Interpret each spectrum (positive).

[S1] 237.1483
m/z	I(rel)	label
81.070	6	C6H9+
95.085	9	C7H11+
107.085	5	C8H11+
109.101	6	C8H13+
135.080	27	C9H11O+
181.086	28	C10H13O3+ (loss of C4H8)
191.143	11	C13H19O+ (loss of CH2O2)
193.159	7	C13H21O+ (loss of CO2)
195.138	76	C12H19O2+ (loss of C2H2O)
237.148	100	C14H21O3+ (precursor)
Call: Composition C14H21O3+; not identified further. Estimated probability 1.00. Observed at 4.3 min.

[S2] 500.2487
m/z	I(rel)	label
85.029	8	C4H5O2+
141.018	17	C6H5O4+
151.075	100	C9H11O2+
162.113	80	C7H16NO3+
163.076	14	C10H11O2+
175.076	14	C11H11O2+
191.107	38	C12H15O2+
271.169	16	C18H23O2+
289.179	77	C18H25O3+
307.189	15	C18H27O4+
Call: Composition C24H38NO10+; not identified further. Estimated probability 0.99. Observed at 4.3 min.

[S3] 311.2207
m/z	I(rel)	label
81.070	23	C6H9+
85.028	100	C4H5O2+
93.070	12	C7H9+
95.085	11	C7H11+
107.085	10	C8H11+
121.101	14	C9H13+
253.143	10	C14H21O4+ (loss of C4H10)
275.200	19	C18H27O2+ (loss of 2 H2O)
276.160	9
293.210	26	C18H29O3+ (loss of H2O)
Call: Composition C18H31O4+; not identified further. Estimated probability 0.99. Observed at 4.3 min.

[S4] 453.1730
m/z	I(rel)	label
189.163	19	C14H21+
199.021	19	C6H8NaO6+
207.174	21	C14H23O+
217.032	21	C6H10NaO7+
219.139	20	C14H19O2+
225.185	21	C14H25O2+
259.130	26	C14H20NaO3+
277.141	100	C14H22NaO4+
277.176	30	C15H26NaO3+
453.169	24	C20H30NaO10+ (precursor)
Call: Likely formula C20H30O10 ([M+Na]+, ion C20H30NaO10+). Estimated probability 0.91. Observed at 4.3 min.

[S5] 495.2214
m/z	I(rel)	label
125.096	7	C8H13O+
149.096	12	C10H13O+
165.091	100	C10H13O2+
177.091	8	C11H13O2+
189.091	7	C12H13O2+
203.107	24	C13H15O2+
283.169	25	C19H23O2+
301.179	37	C19H25O3+
319.152	6
319.190	23	C19H27O4+
Call: Composition C25H35O10+; not identified further. Estimated probability 0.94. Observed at 4.3 min.

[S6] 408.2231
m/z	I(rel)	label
81.070	50	C6H9+
95.086	77	C7H11+
119.085	36	C9H11+
133.101	33	C10H13+
135.117	32	C10H15+
137.133	100	C10H17+
161.132	64	C12H17+
179.143	59	C12H19O+
197.154	43	C12H21O2+
355.264	81
Call: Likely formula C18H30O9 ([M+NH4]+, ion C18H34NO9+). Estimated probability 0.93. Observed at 4.3 min.

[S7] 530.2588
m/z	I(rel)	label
81.070	18	C6H9+
141.018	18	C6H5O4+
165.091	100	C10H13O2+
203.107	21	C13H15O2+
282.229	28
283.168	26
300.239	36
301.180	75	C19H25O3+
319.190	99	C19H27O4+
353.230	18
Call: Likely formula C25H36O11 ([M+NH4]+, ion C25H40NO11+). Estimated probability 0.97. Observed at 4.3 min.

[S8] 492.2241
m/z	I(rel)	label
61.040	13
107.086	11	C8H11+
131.049	21	C9H7O+
132.102	17	C6H14NO2+
149.060	47	C9H9O2+
167.131	17
168.138	19	C10H18NO+
233.153	25	C15H21O2+
256.191	12	C14H26NO3+
316.190	100	C19H26NO3+
Call: Likely formula C25H33NO9 ([M+H]+, ion C25H34NO9+). Estimated probability 0.97. Observed at 4.3 min.

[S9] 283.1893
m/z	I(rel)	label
61.040	6
145.101	11	C11H13+
159.117	8
191.107	6
201.164	10	C15H21+ (loss of CH6O4)
205.159	38	C14H21O+ (loss of C2H6O3)
219.174	41	C15H23O+ (loss of CH2O2 + H2O)
247.169	40	C16H23O2+ (loss of 2 H2O)
265.179	100	C16H25O3+ (loss of H2O)
266.183	7
Call: Likely formula C16H26O4 ([M+H]+, ion C16H27O4+). Estimated probability 0.98. Observed at 4.4 min.

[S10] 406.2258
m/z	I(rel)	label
69.070	38	C5H9+
95.086	37	C7H11+
145.032	35	C6H9O2S+
161.132	37	C12H17+
169.104	99	C10H17S+
211.115	41	C12H19OS+
229.126	92	C12H21O2S+
257.157	100	C14H25O2S+
352.194	27	C19H30NO3S+ (loss of 3 H2O)
388.215	45	C19H34NO5S+ (loss of H2O)
Call: Ion C19H36NO6S+; neutral C19H35NO6S, RDBE 3; structure open. Observed at 4.4 min.

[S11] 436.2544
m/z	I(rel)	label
69.070	23	C5H9+
81.070	20	C6H9+
95.085	24	C7H11+
97.101	30	C7H13+
109.101	26	C8H13+
123.117	22	C9H15+
133.101	28	C10H13+
189.164	100	C14H21+
207.174	92	C14H23O+
225.185	31	C14H25O2+
Call: Likely formula C20H34O9 ([M+NH4]+, ion C20H38NO9+). Estimated probability 0.95. Observed at 4.4 min.

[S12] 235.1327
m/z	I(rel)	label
69.070	35	C5H9+
93.070	19	C7H9+
105.070	32	C8H9+
107.085	32	C8H11+
119.085	22	C9H11+
133.065	21	C9H9O+
161.060	20	C10H9O2+ (loss of C4H10O)
171.117	19	C13H15+ (loss of CH2O2 + H2O)
177.030	19
235.133	100	C14H19O3+ (precursor)
Call: Precursor ion composition C14H19O3+; no structure assigned. Observed at 4.4 min.

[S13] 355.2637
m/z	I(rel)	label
81.070	87	C6H9+
93.070	43	C7H9+
105.070	39	C8H9+
133.101	48	C10H13+
135.117	47	C10H15+
145.101	79	C11H13+
147.117	44	C11H15+
153.127	57	C10H17O+
159.117	92	C12H15+
355.263	100	C24H35O2+ (precursor)
Call: Composition C24H35O2+; not identified further. Estimated probability 0.93. Observed at 4.4 min.

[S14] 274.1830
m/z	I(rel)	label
69.070	63	C5H9+
81.070	38	C6H9+
95.086	49	C7H11+
127.021	27	C6H7OS+
145.032	38	C6H9O2S+
161.132	36	C12H17+
169.105	100	C10H17S+
211.115	40	C12H19OS+ (loss of C2H9NO)
229.126	86	C12H21O2S+ (loss of C2H7N)
257.157	66	C14H25O2S+ (loss of NH3)
Call: Composition C14H28NO2S+; not identified further. Estimated probability 0.93. Observed at 4.4 min.

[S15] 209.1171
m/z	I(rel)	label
57.070	7	C4H9+
84.960	3
121.028	4	C7H5O2+ (loss of C5H12O)
135.044	17	C8H7O2+ (loss of C4H10O)
139.039	33	C7H7O3+ (loss of C5H10)
153.055	47	C8H9O3+ (loss of C4H8)
163.112	2
190.108	2
191.106	3	C12H15O2+ (loss of H2O)
209.117	100	C12H17O3+ (precursor)
Call: Composition C12H17O3+; not identified further. Estimated probability 1.00. Observed at 4.5 min.

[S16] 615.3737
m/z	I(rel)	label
95.086	13	C7H11+
129.091	25	C7H13O2+
145.101	12	C11H13+
253.195	14	C19H25+
323.273	10	C24H35+
349.289	19
367.300	21
385.310	100	C26H41O2+
386.314	12
403.321	27	C26H43O3+
Call: Likely formula C32H54O11 ([M+H]+, ion C32H55O11+). Likely class: Steroids and steroid derivatives. Estimated probability 0.93. Observed at 4.5 min.

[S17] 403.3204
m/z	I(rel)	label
81.070	39	C6H9+
95.085	49	C7H11+
109.101	31	C8H13+
129.091	32	C7H13O2+
133.101	29	C10H13+
135.117	29	C10H15+
145.101	35	C11H13+
253.195	30
349.290	32	C26H37+ (loss of 3 H2O)
385.310	100	C26H41O2+ (loss of H2O)
Call: Composition C26H43O3+; not identified further. Estimated probability 1.00. Observed at 4.5 min.

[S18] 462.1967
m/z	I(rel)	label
209.117	100	C12H17O3+
210.121	6
251.128	64	C14H19O4+
252.131	4
269.138	12	C14H21O5+
Call: Likely formula C20H28O11 ([M+NH4]+, ion C20H32NO11+). Estimated probability 0.99. Observed at 4.5 min.

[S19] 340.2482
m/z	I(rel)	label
60.081	14	C3H10N+
81.070	5	C6H9+
85.028	100	C4H5O2+
95.085	5	C7H11+
135.117	4	C10H15+
157.050	3
161.132	13	C12H17+
179.143	10	C12H19O+
281.174	11	C16H25O4+ (loss of C3H9N)
340.248	77	C19H34NO4+ (precursor)
Call: [M+H]+ of CAR 12:2, C19H33NO4 (rule-based lipid annotation). The chain is known only by its carbons and double bonds. Observed at 4.5 min.

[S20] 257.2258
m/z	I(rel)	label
81.070	26	C6H9+
95.086	32	C7H11+
109.101	14	C8H13+
121.101	13	C9H13+
135.117	15	C10H15+
147.117	25	C11H15+
149.133	13	C11H17+
161.132	37	C12H17+ (loss of C7H12)
175.148	21	C13H19+ (loss of C6H10)
257.226	100	C19H29+ (precursor)
Call: Composition C19H29+; not identified further. Likely class: Steroids and steroid derivatives. Estimated probability 1.00. Observed at 4.5 min.

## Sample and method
Source: Homo sapiens
Instrument: Q Exactive
Study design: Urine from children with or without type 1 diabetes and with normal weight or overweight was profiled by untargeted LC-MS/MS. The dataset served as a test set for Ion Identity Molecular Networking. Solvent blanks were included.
Sample metadata: material: urine; method: C18 RP-UHPLC, positive mode, Q Exactive
Title: IIN - Seed Urine Data
Repository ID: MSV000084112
